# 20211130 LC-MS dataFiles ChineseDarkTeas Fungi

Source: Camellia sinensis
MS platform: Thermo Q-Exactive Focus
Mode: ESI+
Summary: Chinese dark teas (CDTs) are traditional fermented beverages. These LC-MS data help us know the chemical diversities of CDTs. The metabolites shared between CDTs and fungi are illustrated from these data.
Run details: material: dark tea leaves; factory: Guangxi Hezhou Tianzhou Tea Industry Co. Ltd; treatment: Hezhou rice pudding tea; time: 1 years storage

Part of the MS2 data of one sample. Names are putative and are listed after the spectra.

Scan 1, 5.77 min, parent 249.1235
114.092/100 = C6H12NO+
204.066/44 = C11H10NO3+
72.045/18 = C3H6NO+
249.124/7 = C13H17N2O3+ (precursor)
Scan 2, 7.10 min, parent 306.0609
306.061/100 = C14H12NO7+ (precursor)
288.051/39 = C14H10NO6+
169.037/38 = C7H7NO4+•
153.042/25 = C7H7NO3+•
152.034/17 = C7H6NO3+
168.029/14 = C7H6NO4+
112.040/10 = C5H6NO2+
124.039/8 = C6H6NO2+
96.045/5 = C5H6NO+
140.034/5 = C6H6NO3+
Scan 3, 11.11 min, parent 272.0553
254.045/100 = C14H8NO4+
272.055/68 = C14H10NO5+ (precursor)
170.060/56 = C11H8NO+
198.055/29 = C12H8NO2+
142.066/15 = C10H8N+
115.054/6 = C9H7+
199.063/4
226.050/4
Scan 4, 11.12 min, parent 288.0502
270.040/100 = C14H8NO5+
244.060/82 = C13H10NO4+
226.050/52 = C13H8NO3+
243.053/46 = C13H9NO4+•
288.050/44 = C14H10NO6+ (precursor)
182.060/26 = C12H8NO+
214.050/19 = C12H8NO3+
200.071/14 = C12H10NO2+
242.045/14 = C13H8NO4+
170.060/13 = C11H8NO+
Scan 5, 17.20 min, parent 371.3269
268.264/100 = C17H34NO+
371.327/13 = C21H43N2O3+ (precursor)
57.070/10 = C4H9+
71.086/9 = C5H11+
Scan 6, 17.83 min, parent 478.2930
337.274/100 = C21H37O3+
478.294/86 = C23H45NO7P+ (precursor)
460.279/28
67.055/18 = C5H7+
81.070/9 = C6H9+
62.060/8 = C2H8NO+
417.241/5 = C21H38O6P+
209.899/4
97.127/4
84.112/4
Scan 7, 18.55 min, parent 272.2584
272.258/100 = C16H34NO2+ (precursor)
62.060/94 = C2H8NO+
57.070/20 = C4H9+
255.233/9 = C16H31O2+
254.247/7 = C16H32NO+
230.248/6 = C14H32NO+
71.086/4 = C5H11+
178.202/4
184.056/4
54.017/3
Scan 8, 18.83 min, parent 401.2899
239.237/100 = C16H31O+
401.291/83 = C22H41O6+ (precursor)
57.070/73 = C4H9+
383.282/50
95.086/38 = C7H11+
71.086/34 = C5H11+
81.070/30 = C6H9+
85.028/27 = C4H5O2+
67.055/15 = C5H7+
127.039/15 = C6H7O3+
Scan 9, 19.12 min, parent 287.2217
203.128/100 = C10H19O4+
245.175/19 = C13H25O4+
69.070/11 = C5H9+
185.118/8 = C10H17O3+
121.101/7 = C9H13+
176.164/6
71.061/5
97.101/5 = C7H13+
106.912/5

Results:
1 (249.1235): Tentative composition C13H17N2O3+.
2 (306.0609): Formula only (level 4): C14H11NO7, [M+H]+.
3 (272.0553): Likely formula C14H9NO5 ([M+H]+, ion C14H10NO5+).
Possible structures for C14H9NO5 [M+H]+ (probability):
7-methyl-3,4-dioxo-10H-phenoxazine-1-carboxylic acid, Cc1ccc2[nH]c3c(C(=O)O)cc(=O)c(=O)c=3oc2c1 5%
2-(2,3-dihydroxyphenyl)-1,3-benzoxazole-4-carboxylic acid, O=C(O)c1cccc2oc(-c3cccc(O)c3O)nc12 5%
Cc1cc(=O)oc2cc3[nH]cc(C(=O)O)c(=O)c3cc12 4%
none of these 86%
4 (288.0502): Likely formula C14H9NO6 ([M+H]+, ion C14H10NO6+). Confidence 0.96.
5 (371.3269): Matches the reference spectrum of Myristamidopropyl betaine. Formula C21H43N2O3, ion [M]+, structure CCCCCCCCCCCCCC(=O)NCCC[N+](C)(C)CC(=O)O. Chain, branch and double-bond positions are not determined.
6 (478.2930): Fragments are those of a lysophosphatidylethanolamine. Mass fits LPE 18:2, C23H44NO7P, as [M+H]+.
7 (272.2584): Level 3: NAE 14:0 | C16H33NO2 | [M+H]+. Branching and the place of the chain on the backbone are not determined.
8 (401.2899): Ion formula C22H41O6+; adduct and structure open. Confidence 1.00.
9 (287.2217): Likely formula C16H30O4 ([M+H]+, ion C16H31O4+). Confidence 0.95.
Possible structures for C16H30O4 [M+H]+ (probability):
Diisopropyl sebacate, CC(C)OC(=O)CCCCCCCCC(=O)OC(C)C 30%
none of these 70%
